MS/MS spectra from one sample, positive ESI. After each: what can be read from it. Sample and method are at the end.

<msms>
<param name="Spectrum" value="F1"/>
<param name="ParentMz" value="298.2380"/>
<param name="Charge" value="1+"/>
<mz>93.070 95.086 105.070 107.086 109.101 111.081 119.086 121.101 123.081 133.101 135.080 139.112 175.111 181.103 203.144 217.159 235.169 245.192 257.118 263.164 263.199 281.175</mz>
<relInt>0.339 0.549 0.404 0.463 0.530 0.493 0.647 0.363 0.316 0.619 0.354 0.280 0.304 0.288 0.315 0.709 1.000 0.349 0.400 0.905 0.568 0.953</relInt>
<assignment>"C7H9+" "C7H11+" "C8H9+" "C8H11+" "C8H13+" "C7H11O+" "C9H11+" "C9H13+" "C8H11O+" "C10H13+" "C9H11O+" "C9H15O+" "" "" "" "C15H21O+ (C2H11NO2 lost)" "C15H23O2+ (C2H9NO lost)" "" "" "" "" ""</assignment>
</msms>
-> Ion formula C17H32NO3+; adduct and structure open. Confidence 0.98. tR 9.0 min.

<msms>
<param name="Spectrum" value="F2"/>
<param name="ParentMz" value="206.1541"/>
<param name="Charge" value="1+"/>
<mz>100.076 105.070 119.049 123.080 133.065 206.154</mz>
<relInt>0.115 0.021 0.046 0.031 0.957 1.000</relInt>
<assignment>"C5H10NO+" "" "C8H7O+ (C5H13N lost)" "" "C9H9O+ (C4H11N lost)" "precursor"</assignment>
</msms>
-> Likely formula C13H19NO ([M+H]+, ion C13H20NO+). Class: Benzene and substituted derivatives. Confidence 0.99. tR 9.0 min.

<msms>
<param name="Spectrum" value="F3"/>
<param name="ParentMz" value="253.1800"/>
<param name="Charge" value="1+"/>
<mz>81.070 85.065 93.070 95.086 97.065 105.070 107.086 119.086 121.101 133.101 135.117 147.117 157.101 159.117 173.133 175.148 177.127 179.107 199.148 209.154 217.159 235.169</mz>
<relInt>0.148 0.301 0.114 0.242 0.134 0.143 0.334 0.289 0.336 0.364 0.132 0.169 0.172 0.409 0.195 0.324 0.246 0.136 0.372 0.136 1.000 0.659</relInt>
<assignment>"C6H9+" "C5H9O+" "C7H9+" "C7H11+" "C6H9O+" "C8H9+" "C8H11+" "C9H11+" "C9H13+" "C10H13+" "C10H15+" "C11H15+" "C12H13+ (C3H12O3 lost)" "C12H15+ (C3H10O3 lost)" "C13H17+ (C2H8O3 lost)" "C13H19+ (C2H6O3 lost)" "C12H17O+ (C3H8O2 lost)" "C11H15O2+ (C4H10O lost)" "C15H19+ (3 H2O lost)" "C13H21O2+ (C2H4O lost)" "C15H21O+ (2 H2O lost)" "C15H23O2+ (H2O lost)"</assignment>
</msms>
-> Ion formula C15H25O3+; adduct and structure open. Confidence 1.00. tR 9.0 min.

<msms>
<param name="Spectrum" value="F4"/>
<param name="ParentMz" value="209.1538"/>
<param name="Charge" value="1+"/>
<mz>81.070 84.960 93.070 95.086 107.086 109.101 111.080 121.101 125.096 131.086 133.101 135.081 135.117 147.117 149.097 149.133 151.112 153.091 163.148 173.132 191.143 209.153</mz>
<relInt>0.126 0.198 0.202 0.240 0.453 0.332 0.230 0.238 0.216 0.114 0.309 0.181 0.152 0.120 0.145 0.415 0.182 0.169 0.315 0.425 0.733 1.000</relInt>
<assignment>"C6H9+" "" "C7H9+" "C7H11+" "C8H11+" "C8H13+" "C7H11O+ (C6H10O lost)" "C9H13+ (C4H8O2 lost)" "C8H13O+ (C5H8O lost)" "C10H11+ (C3H10O2 lost)" "C10H13+ (C3H8O2 lost)" "C9H11O+ (C4H10O lost)" "C10H15+ (C3H6O2 lost)" "C11H15+ (C2H6O2 lost)" "C10H13O+ (C3H8O lost)" "C11H17+ (C2H4O2 lost)" "C10H15O+ (C3H6O lost)" "C9H13O2+ (C4H8 lost)" "C12H19+ (CH2O2 lost)" "C13H17+ (2 H2O lost)" "C13H19O+ (H2O lost)" "precursor"</assignment>
</msms>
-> Ion formula C13H21O2+; adduct and structure open. Confidence 1.00. tR 9.0 min.

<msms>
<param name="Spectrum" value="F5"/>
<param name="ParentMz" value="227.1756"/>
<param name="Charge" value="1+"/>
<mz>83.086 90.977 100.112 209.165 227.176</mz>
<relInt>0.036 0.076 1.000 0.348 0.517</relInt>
<assignment>"" "" "C6H14N+" "C12H21N2O+ (H2O lost)" "precursor"</assignment>
</msms>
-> Ion formula C12H23N2O2+; adduct and structure open. Confidence 1.00. tR 8.9 min.

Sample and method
Source given for the study: environmental samples
Acquired on: Q Exactive
Run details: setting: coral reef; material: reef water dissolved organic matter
Study: Moorea2021 Diel PearlJam Recharge
